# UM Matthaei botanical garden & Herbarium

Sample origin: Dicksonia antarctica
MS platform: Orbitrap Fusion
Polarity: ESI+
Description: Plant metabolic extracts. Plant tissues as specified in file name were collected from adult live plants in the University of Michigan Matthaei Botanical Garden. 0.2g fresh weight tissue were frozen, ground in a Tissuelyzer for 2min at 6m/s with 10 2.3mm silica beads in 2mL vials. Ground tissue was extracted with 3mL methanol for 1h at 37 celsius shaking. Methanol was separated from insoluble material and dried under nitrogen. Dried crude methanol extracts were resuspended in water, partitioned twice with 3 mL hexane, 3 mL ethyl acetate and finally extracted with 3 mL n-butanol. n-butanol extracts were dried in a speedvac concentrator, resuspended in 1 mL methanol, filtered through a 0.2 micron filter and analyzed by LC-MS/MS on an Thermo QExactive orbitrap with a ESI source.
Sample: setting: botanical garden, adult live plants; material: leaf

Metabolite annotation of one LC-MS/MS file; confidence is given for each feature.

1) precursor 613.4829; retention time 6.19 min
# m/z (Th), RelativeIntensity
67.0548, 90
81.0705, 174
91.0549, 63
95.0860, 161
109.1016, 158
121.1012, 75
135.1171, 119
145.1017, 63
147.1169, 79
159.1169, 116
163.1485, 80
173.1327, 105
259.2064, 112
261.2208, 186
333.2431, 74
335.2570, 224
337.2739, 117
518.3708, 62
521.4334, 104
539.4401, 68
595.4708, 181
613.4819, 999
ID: The ion is C39H65O5+. (p = 1.00).
Fragment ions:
- 67.0548 C5H7+
- 81.0705 C6H9+
- 91.0549 C7H7+
- 95.0860 C7H11+
- 109.1016 C8H13+
- 121.1012 C9H13+
- 135.1171 C10H15+
- 145.1017 C11H13+
- 147.1169 C11H15+
- 159.1169 C12H15+
- 163.1485 C12H19+
- 173.1327 C13H17+
- 259.2064 C18H27O+
- 261.2208 C18H29O+
- 333.2431 C21H33O3+
- 335.2570 C21H35O3+
- 337.2739 C21H37O3+
- 521.4334 C36H57O2+ (C3H8O3 lost)
- 595.4708 C39H63O4+ (H2O lost)
- 613.4819 precursor

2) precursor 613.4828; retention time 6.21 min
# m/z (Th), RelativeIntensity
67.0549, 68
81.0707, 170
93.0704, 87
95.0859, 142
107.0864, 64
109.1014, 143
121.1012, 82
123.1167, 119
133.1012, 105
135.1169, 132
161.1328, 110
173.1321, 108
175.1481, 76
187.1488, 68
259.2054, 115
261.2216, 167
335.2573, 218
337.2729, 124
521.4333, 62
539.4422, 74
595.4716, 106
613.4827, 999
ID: The ion is C39H65O5+. Likely class: Glycerolipids. (p = 1.00).
Fragment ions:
- 67.0549 C5H7+
- 81.0707 C6H9+
- 93.0704 C7H9+
- 95.0859 C7H11+
- 107.0864 C8H11+
- 109.1014 C8H13+
- 121.1012 C9H13+
- 123.1167 C9H15+
- 133.1012 C10H13+
- 135.1169 C10H15+
- 161.1328 C12H17+
- 173.1321 C13H17+
- 175.1481 C13H19+
- 187.1488 C14H19+
- 259.2054 C18H27O+
- 261.2216 C18H29O+
- 335.2573 C21H35O3+
- 337.2729 C21H37O3+
- 521.4333 C36H57O2+ (C3H8O3 lost)
- 595.4716 C39H63O4+ (H2O lost)
- 613.4827 precursor

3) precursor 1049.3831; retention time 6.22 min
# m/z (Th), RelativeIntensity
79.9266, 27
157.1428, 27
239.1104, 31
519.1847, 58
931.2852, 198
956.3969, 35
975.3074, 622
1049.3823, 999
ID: No confident match or formula.

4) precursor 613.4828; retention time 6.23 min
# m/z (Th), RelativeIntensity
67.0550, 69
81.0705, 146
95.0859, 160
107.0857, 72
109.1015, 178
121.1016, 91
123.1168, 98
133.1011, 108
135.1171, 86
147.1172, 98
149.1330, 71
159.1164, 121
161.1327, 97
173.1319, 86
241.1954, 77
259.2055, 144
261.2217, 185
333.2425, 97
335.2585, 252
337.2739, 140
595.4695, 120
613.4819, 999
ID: The ion is C39H65O5+. (p = 1.00).
Fragment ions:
- 67.0550 C5H7+
- 81.0705 C6H9+
- 95.0859 C7H11+
- 107.0857 C8H11+
- 109.1015 C8H13+
- 121.1016 C9H13+
- 123.1168 C9H15+
- 133.1011 C10H13+
- 135.1171 C10H15+
- 147.1172 C11H15+
- 149.1330 C11H17+
- 159.1164 C12H15+
- 161.1327 C12H17+
- 173.1319 C13H17+
- 241.1954 C18H25+
- 259.2055 C18H27O+
- 261.2217 C18H29O+
- 333.2425 C21H33O3+
- 335.2585 C21H35O3+
- 337.2739 C21H37O3+
- 595.4695 C39H63O4+ (H2O lost)
- 613.4819 precursor

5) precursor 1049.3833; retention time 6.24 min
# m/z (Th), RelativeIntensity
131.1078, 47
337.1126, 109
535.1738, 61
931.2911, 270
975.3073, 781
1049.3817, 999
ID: No annotation.

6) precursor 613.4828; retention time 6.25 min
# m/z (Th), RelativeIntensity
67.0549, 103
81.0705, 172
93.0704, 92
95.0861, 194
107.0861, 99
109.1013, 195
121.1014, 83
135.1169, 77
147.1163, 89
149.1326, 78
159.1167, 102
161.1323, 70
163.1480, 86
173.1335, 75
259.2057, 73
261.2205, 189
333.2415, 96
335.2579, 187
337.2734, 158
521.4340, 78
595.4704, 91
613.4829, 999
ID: The ion is C39H65O5+. (p = 1.00).
Fragment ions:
- 67.0549 C5H7+
- 81.0705 C6H9+
- 93.0704 C7H9+
- 95.0861 C7H11+
- 107.0861 C8H11+
- 109.1013 C8H13+
- 121.1014 C9H13+
- 135.1169 C10H15+
- 147.1163 C11H15+
- 149.1326 C11H17+
- 159.1167 C12H15+
- 161.1323 C12H17+
- 163.1480 C12H19+
- 173.1335 C13H17+
- 259.2057 C18H27O+
- 261.2205 C18H29O+
- 333.2415 C21H33O3+
- 335.2579 C21H35O3+
- 337.2734 C21H37O3+
- 521.4340 C36H57O2+ (C3H8O3 lost)
- 595.4704 C39H63O4+ (H2O lost)
- 613.4829 precursor

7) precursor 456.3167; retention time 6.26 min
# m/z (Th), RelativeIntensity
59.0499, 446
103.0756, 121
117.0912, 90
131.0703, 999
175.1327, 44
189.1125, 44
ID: Ion C21H46NO9+, likely [M+NH4]+ of C21H42O9; structure open. (p = 0.99).
Ranked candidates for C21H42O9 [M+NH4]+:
- CC(O)COC(C)COC(C)COC(C)COC(C)COC(C)COC(C)C(=O)O (in silico) 15%
- CC(O)COC(C)COC(C)COC(C)COC(C)COC(C)COCCC(=O)O 5%
- none of these 80%
Fragment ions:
- 59.0499 C3H7O+
- 103.0756 C5H11O2+
- 117.0912 C6H13O2+
- 131.0703 C6H11O3+
- 175.1327 C9H19O3+
- 189.1125 C9H17O4+

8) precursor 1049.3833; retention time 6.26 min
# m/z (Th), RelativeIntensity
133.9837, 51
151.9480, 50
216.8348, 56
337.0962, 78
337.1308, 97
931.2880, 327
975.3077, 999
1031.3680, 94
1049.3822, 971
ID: Unassigned.

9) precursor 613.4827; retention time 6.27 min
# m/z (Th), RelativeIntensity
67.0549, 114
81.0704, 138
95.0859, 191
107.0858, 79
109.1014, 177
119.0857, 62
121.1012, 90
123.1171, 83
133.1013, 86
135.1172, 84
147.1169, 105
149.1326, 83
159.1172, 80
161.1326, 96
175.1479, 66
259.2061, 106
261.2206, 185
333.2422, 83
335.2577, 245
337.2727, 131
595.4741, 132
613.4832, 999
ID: The ion is C39H65O5+. (p = 1.00).
Fragment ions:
- 67.0549 C5H7+
- 81.0704 C6H9+
- 95.0859 C7H11+
- 107.0858 C8H11+
- 109.1014 C8H13+
- 119.0857 C9H11+
- 121.1012 C9H13+
- 123.1171 C9H15+
- 133.1013 C10H13+
- 135.1172 C10H15+
- 147.1169 C11H15+
- 149.1326 C11H17+
- 159.1172 C12H15+
- 161.1326 C12H17+
- 175.1479 C13H19+
- 259.2061 C18H27O+
- 261.2206 C18H29O+
- 333.2422 C21H33O3+
- 335.2577 C21H35O3+
- 337.2727 C21H37O3+
- 595.4741 C39H63O4+ (H2O lost)
- 613.4832 precursor

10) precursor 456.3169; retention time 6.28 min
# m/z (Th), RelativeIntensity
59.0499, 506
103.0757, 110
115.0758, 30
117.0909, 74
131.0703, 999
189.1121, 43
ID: Ion C21H46NO9+, likely [M+NH4]+ of C21H42O9; structure open. (p = 0.99).
Ranked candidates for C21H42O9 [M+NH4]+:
- CC(O)COC(C)COC(C)COC(C)COC(C)COC(C)COC(C)C(=O)O (in silico) 15%
- CC(O)COC(C)COC(C)COC(C)COC(C)COC(C)COCCC(=O)O 5%
- none of these 80%
Fragment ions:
- 59.0499 C3H7O+
- 103.0757 C5H11O2+
- 117.0909 C6H13O2+
- 131.0703 C6H11O3+
- 189.1121 C9H17O4+

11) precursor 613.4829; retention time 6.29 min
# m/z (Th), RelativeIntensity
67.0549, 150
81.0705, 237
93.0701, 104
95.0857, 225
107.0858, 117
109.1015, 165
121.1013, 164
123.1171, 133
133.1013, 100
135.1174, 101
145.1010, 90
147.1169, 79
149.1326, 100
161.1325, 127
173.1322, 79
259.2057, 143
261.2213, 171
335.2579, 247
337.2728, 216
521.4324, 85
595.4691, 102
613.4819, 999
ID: The ion is C39H65O5+. (p = 1.00).
Fragment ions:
- 67.0549 C5H7+
- 81.0705 C6H9+
- 93.0701 C7H9+
- 95.0857 C7H11+
- 107.0858 C8H11+
- 109.1015 C8H13+
- 121.1013 C9H13+
- 123.1171 C9H15+
- 133.1013 C10H13+
- 135.1174 C10H15+
- 145.1010 C11H13+
- 147.1169 C11H15+
- 149.1326 C11H17+
- 161.1325 C12H17+
- 173.1322 C13H17+
- 259.2057 C18H27O+
- 261.2213 C18H29O+
- 335.2579 C21H35O3+
- 337.2728 C21H37O3+
- 613.4819 precursor

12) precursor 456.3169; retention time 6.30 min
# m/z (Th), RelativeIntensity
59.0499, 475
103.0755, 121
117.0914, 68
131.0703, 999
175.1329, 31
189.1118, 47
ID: Ion C21H46NO9+, likely [M+NH4]+ of C21H42O9; structure open. (p = 0.99).
Ranked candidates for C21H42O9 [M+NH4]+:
- CC(O)COC(C)COC(C)COC(C)COC(C)COC(C)COC(C)C(=O)O (in silico) 15%
- CC(O)COC(C)COC(C)COC(C)COC(C)COC(C)COCCC(=O)O 5%
- none of these 80%
Fragment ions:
- 59.0499 C3H7O+
- 103.0755 C5H11O2+
- 117.0914 C6H13O2+
- 131.0703 C6H11O3+
- 189.1118 C9H17O4+

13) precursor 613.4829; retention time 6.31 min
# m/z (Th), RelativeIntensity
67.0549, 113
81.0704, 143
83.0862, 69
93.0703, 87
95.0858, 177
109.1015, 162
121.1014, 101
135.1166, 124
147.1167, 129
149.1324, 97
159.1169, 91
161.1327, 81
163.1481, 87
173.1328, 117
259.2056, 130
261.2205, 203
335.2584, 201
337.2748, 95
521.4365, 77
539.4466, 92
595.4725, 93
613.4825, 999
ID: The ion is C39H65O5+. Likely class: Glycerolipids. (p = 1.00).
Fragment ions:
- 67.0549 C5H7+
- 81.0704 C6H9+
- 83.0862 C6H11+
- 93.0703 C7H9+
- 95.0858 C7H11+
- 109.1015 C8H13+
- 121.1014 C9H13+
- 135.1166 C10H15+
- 147.1167 C11H15+
- 149.1324 C11H17+
- 159.1169 C12H15+
- 161.1327 C12H17+
- 163.1481 C12H19+
- 173.1328 C13H17+
- 259.2056 C18H27O+
- 261.2205 C18H29O+
- 335.2584 C21H35O3+
- 337.2748 C21H37O3+
- 521.4365 C36H57O2+ (C3H8O3 lost)
- 539.4466 C36H59O3+ (C3H6O2 lost)
- 595.4725 C39H63O4+ (H2O lost)
- 613.4825 precursor

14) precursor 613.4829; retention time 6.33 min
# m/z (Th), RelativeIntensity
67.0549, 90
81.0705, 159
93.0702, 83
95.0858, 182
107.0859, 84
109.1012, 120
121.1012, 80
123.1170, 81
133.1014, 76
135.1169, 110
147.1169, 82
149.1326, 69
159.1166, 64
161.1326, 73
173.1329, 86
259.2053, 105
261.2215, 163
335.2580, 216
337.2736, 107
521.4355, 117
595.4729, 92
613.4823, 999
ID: The ion is C39H65O5+. (p = 1.00).
Fragment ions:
- 67.0549 C5H7+
- 81.0705 C6H9+
- 93.0702 C7H9+
- 95.0858 C7H11+
- 107.0859 C8H11+
- 109.1012 C8H13+
- 121.1012 C9H13+
- 123.1170 C9H15+
- 133.1014 C10H13+
- 135.1169 C10H15+
- 147.1169 C11H15+
- 149.1326 C11H17+
- 159.1166 C12H15+
- 161.1326 C12H17+
- 173.1329 C13H17+
- 259.2053 C18H27O+
- 261.2215 C18H29O+
- 335.2580 C21H35O3+
- 337.2736 C21H37O3+
- 521.4355 C36H57O2+ (C3H8O3 lost)
- 595.4729 C39H63O4+ (H2O lost)
- 613.4823 precursor

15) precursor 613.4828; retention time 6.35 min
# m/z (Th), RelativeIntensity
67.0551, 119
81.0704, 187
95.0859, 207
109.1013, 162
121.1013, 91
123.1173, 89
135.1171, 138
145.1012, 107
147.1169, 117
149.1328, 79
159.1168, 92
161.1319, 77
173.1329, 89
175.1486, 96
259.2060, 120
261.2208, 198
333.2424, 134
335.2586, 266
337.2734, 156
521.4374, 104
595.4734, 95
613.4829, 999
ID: The ion is C39H65O5+. Likely class: Glycerolipids. (p = 1.00).
Fragment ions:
- 67.0551 C5H7+
- 81.0704 C6H9+
- 95.0859 C7H11+
- 109.1013 C8H13+
- 121.1013 C9H13+
- 123.1173 C9H15+
- 135.1171 C10H15+
- 145.1012 C11H13+
- 147.1169 C11H15+
- 149.1328 C11H17+
- 159.1168 C12H15+
- 161.1319 C12H17+
- 173.1329 C13H17+
- 175.1486 C13H19+
- 259.2060 C18H27O+
- 261.2208 C18H29O+
- 333.2424 C21H33O3+
- 335.2586 C21H35O3+
- 337.2734 C21H37O3+
- 521.4374 C36H57O2+ (C3H8O3 lost)
- 595.4734 C39H63O4+ (H2O lost)
- 613.4829 precursor

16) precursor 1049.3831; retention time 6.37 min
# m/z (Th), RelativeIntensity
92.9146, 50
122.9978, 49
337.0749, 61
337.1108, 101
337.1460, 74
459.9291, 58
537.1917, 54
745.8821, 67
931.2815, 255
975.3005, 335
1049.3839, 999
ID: No confident match or formula.

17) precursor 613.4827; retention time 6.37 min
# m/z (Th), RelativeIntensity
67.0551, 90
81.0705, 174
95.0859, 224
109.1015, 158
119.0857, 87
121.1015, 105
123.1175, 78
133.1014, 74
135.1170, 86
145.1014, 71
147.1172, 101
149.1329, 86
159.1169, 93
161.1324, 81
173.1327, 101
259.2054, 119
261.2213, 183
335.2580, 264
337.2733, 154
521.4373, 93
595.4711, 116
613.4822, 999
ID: The ion is C39H65O5+. Likely class: Glycerolipids. (p = 1.00).
Fragment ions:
- 67.0551 C5H7+
- 81.0705 C6H9+
- 95.0859 C7H11+
- 109.1015 C8H13+
- 119.0857 C9H11+
- 121.1015 C9H13+
- 123.1175 C9H15+
- 133.1014 C10H13+
- 135.1170 C10H15+
- 145.1014 C11H13+
- 147.1172 C11H15+
- 149.1329 C11H17+
- 159.1169 C12H15+
- 161.1324 C12H17+
- 173.1327 C13H17+
- 259.2054 C18H27O+
- 261.2213 C18H29O+
- 335.2580 C21H35O3+
- 337.2733 C21H37O3+
- 521.4373 C36H57O2+ (C3H8O3 lost)
- 595.4711 C39H63O4+ (H2O lost)
- 613.4822 precursor

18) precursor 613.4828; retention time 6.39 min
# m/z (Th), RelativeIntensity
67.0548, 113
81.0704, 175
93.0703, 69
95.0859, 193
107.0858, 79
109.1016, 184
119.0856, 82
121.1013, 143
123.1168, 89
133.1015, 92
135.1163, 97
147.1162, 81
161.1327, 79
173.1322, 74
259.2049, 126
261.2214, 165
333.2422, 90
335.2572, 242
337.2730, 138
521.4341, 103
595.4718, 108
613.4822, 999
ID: The ion is C39H65O5+. Likely class: Glycerolipids. (p = 1.00).
Fragment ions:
- 67.0548 C5H7+
- 81.0704 C6H9+
- 93.0703 C7H9+
- 95.0859 C7H11+
- 107.0858 C8H11+
- 109.1016 C8H13+
- 119.0856 C9H11+
- 121.1013 C9H13+
- 123.1168 C9H15+
- 133.1015 C10H13+
- 135.1163 C10H15+
- 147.1162 C11H15+
- 161.1327 C12H17+
- 173.1322 C13H17+
- 259.2049 C18H27O+
- 261.2214 C18H29O+
- 333.2422 C21H33O3+
- 335.2572 C21H35O3+
- 337.2730 C21H37O3+
- 521.4341 C36H57O2+ (C3H8O3 lost)
- 595.4718 C39H63O4+ (H2O lost)
- 613.4822 precursor

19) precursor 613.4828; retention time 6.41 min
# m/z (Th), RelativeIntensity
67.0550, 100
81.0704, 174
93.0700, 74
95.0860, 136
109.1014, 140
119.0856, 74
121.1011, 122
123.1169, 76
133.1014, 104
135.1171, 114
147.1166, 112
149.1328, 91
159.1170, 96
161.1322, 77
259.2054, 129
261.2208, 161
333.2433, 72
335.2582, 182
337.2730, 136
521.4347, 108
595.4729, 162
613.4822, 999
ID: The ion is C39H65O5+. Likely class: Glycerolipids. (p = 1.00).
Fragment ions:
- 67.0550 C5H7+
- 81.0704 C6H9+
- 93.0700 C7H9+
- 95.0860 C7H11+
- 109.1014 C8H13+
- 119.0856 C9H11+
- 121.1011 C9H13+
- 123.1169 C9H15+
- 133.1014 C10H13+
- 135.1171 C10H15+
- 147.1166 C11H15+
- 149.1328 C11H17+
- 159.1170 C12H15+
- 161.1322 C12H17+
- 259.2054 C18H27O+
- 261.2208 C18H29O+
- 333.2433 C21H33O3+
- 335.2582 C21H35O3+
- 337.2730 C21H37O3+
- 521.4347 C36H57O2+ (C3H8O3 lost)
- 595.4729 C39H63O4+ (H2O lost)
- 613.4822 precursor

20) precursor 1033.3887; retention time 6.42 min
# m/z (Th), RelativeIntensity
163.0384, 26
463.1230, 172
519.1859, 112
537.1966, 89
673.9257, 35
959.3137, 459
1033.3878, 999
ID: No annotation.

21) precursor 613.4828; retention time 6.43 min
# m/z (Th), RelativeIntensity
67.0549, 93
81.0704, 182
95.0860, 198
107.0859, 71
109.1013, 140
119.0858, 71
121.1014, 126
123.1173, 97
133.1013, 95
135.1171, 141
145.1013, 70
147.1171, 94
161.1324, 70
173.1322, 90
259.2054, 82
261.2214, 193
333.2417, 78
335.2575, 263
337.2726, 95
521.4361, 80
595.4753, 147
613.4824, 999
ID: The ion is C39H65O5+. (p = 1.00).
Fragment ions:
- 67.0549 C5H7+
- 81.0704 C6H9+
- 95.0860 C7H11+
- 107.0859 C8H11+
- 109.1013 C8H13+
- 119.0858 C9H11+
- 121.1014 C9H13+
- 123.1173 C9H15+
- 133.1013 C10H13+
- 135.1171 C10H15+
- 145.1013 C11H13+
- 147.1171 C11H15+
- 161.1324 C12H17+
- 173.1322 C13H17+
- 259.2054 C18H27O+
- 261.2214 C18H29O+
- 333.2417 C21H33O3+
- 335.2575 C21H35O3+
- 337.2726 C21H37O3+
- 521.4361 C36H57O2+ (C3H8O3 lost)
- 595.4753 C39H63O4+ (H2O lost)
- 613.4824 precursor

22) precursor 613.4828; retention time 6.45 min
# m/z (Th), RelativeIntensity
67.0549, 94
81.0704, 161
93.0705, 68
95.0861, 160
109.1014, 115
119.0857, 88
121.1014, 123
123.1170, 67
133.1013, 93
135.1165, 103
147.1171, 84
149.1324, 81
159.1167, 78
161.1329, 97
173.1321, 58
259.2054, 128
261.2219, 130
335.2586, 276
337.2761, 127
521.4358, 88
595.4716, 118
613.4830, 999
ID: The ion is C39H65O5+. (p = 1.00).
Fragment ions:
- 67.0549 C5H7+
- 81.0704 C6H9+
- 93.0705 C7H9+
- 95.0861 C7H11+
- 109.1014 C8H13+
- 119.0857 C9H11+
- 121.1014 C9H13+
- 123.1170 C9H15+
- 133.1013 C10H13+
- 135.1165 C10H15+
- 147.1171 C11H15+
- 149.1324 C11H17+
- 159.1167 C12H15+
- 161.1329 C12H17+
- 173.1321 C13H17+
- 259.2054 C18H27O+
- 261.2219 C18H29O+
- 335.2586 C21H35O3+
- 521.4358 C36H57O2+ (C3H8O3 lost)
- 595.4716 C39H63O4+ (H2O lost)
- 613.4830 precursor

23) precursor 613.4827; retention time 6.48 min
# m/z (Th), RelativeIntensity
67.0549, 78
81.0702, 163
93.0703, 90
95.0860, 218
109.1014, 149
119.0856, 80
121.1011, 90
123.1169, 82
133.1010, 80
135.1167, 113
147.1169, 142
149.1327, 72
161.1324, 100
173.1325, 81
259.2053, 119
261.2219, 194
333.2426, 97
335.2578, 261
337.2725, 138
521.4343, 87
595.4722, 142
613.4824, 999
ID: The ion is C39H65O5+. (p = 1.00).
Fragment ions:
- 67.0549 C5H7+
- 81.0702 C6H9+
- 93.0703 C7H9+
- 95.0860 C7H11+
- 109.1014 C8H13+
- 119.0856 C9H11+
- 121.1011 C9H13+
- 123.1169 C9H15+
- 133.1010 C10H13+
- 135.1167 C10H15+
- 147.1169 C11H15+
- 149.1327 C11H17+
- 161.1324 C12H17+
- 173.1325 C13H17+
- 259.2053 C18H27O+
- 261.2219 C18H29O+
- 333.2426 C21H33O3+
- 335.2578 C21H35O3+
- 337.2725 C21H37O3+
- 521.4343 C36H57O2+ (C3H8O3 lost)
- 595.4722 C39H63O4+ (H2O lost)
- 613.4824 precursor

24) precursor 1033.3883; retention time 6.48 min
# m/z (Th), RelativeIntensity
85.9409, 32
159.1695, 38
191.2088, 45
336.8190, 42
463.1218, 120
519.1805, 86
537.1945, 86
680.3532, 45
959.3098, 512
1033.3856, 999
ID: Unknown.

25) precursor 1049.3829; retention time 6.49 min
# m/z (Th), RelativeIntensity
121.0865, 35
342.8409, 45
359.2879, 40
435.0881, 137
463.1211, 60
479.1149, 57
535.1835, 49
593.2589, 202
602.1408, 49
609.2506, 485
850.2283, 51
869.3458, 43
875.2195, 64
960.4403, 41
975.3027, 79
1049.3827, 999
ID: Unknown.
